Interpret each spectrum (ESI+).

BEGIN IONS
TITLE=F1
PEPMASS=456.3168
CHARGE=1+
456.3154 999 C22H42N5O5+ precursor
129.1012 528 C6H13N2O+
341.2548 526 C17H33N4O3+
84.0798 401 C5H10N+
229.1549 374 C11H21N2O3+
197.1644 249 C11H21N2O+
116.0691 162
313.2595 142 C16H33N4O2+
342.2581 123
360.6812 121
101.1059 118 C5H13N2+
183.1498 87 C10H19N2O+
228.1675 84
86.0942 83
213.1550 82
210.1559 80 C6H20N5O3+
200.1731 78
261.1232 72
130.1024 64
138.1273 64 C9H16N+
378.7008 62
306.2180 59
END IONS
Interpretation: Likely formula C22H41N5O5 ([M+H]+, ion C22H42N5O5+). RT 1.4 min.
Ranked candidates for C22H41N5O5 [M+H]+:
- CC(C)CC(NC(=O)C(NC(=O)C(N)CCCCN)C(C)C)C(=O)N1CCCC1C(=O)O (in silico): 9%
- CCC(C)C(NC(=O)C(NC(=O)C(N)CCCCN)C(C)C)C(=O)N1CCCC1C(=O)O (in silico): 3%
- other: 88%

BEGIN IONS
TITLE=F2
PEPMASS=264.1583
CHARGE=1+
120.0789 999
166.0861 390 C9H12NO2+ loss of C6H10O
167.0837 210
99.0779 165
149.0589 150 C9H9O2+
190.9461 75
163.0015 72
203.0924 72
149.1056 70
244.1006 67
216.9409 55
201.1265 52 C14H17O+ loss of CH5NO2
264.1574 47 C15H22NO3+ precursor
121.0738 42
174.0754 40
225.0423 40
END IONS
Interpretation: Likely formula C15H21NO3 ([M+H]+, ion C15H22NO3+). Likely class: Carboxylic acids and derivatives. RT 3.2 min.
Ranked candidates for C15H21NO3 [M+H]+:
- Phe-C6:0, CCCCCC(=O)NC(Cc1ccccc1)C(=O)O: 27%
- 2-(4-methylpentanoylamino)-3-phenylpropanoic acid, CC(C)CCC(=O)NC(Cc1ccccc1)C(=O)O: 7%
- other: 66%

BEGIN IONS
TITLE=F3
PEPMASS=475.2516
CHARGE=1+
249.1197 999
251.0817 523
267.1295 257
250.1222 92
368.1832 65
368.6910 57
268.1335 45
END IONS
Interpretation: The ion is C22H36N4NaO6+. RT 1.8 min.

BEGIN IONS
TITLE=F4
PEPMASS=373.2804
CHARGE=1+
129.1013 999 C6H13N2O+
373.2811 679 C18H37N4O4+ precursor
84.0806 587 C5H10N+
86.0951 181 C5H12N+
242.1833 172
113.0703 77 C5H9N2O+
225.1637 65
101.1063 63 C5H13N2+
197.1557 60
214.1841 55
260.1995 54 C17H26NO+
356.2591 50
245.1821 46
129.0647 41 C5H9N2O2+
END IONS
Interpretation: Likely formula C18H36N4O4 ([M+H]+, ion C18H37N4O4+). RT 1.2 min.
Ranked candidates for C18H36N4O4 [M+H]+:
- Lys-Ile-Leu, CCC(C)C(NC(=O)C(N)CCCCN)C(=O)NC(CC(C)C)C(=O)O: 21%
- Lys-Leu-Leu, CC(C)CC(NC(=O)C(CC(C)C)NC(=O)C(N)CCCCN)C(=O)O: 19%
- Lys-Ile-Ile, CCC(C)C(NC(=O)C(NC(=O)C(N)CCCCN)C(C)CC)C(=O)O: 8%
- Ile-Lys-Ile, CCC(C)C(N)C(=O)NC(CCCCN)C(=O)NC(C(=O)O)C(C)CC: 5%
- CCCCC(NC(=O)C(N)CCCCN)C(=O)NC(CC(C)C)C(=O)O: 3%
- other: 44%

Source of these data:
Species named by the depositors: Homo sapiens
Instrument: maXis
Study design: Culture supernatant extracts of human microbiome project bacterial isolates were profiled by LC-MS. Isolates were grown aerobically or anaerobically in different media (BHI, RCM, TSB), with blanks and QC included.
This injection: medium: brain heart infusion broth; material: culture supernatant; extract: SPE, 100% methanol elution; setting: anaerobic; method: C18 reverse phase, positive ESI, maXis Impact HD
Title: HMP cultures full set
Tags: bacteria, cultures, gut
MassIVE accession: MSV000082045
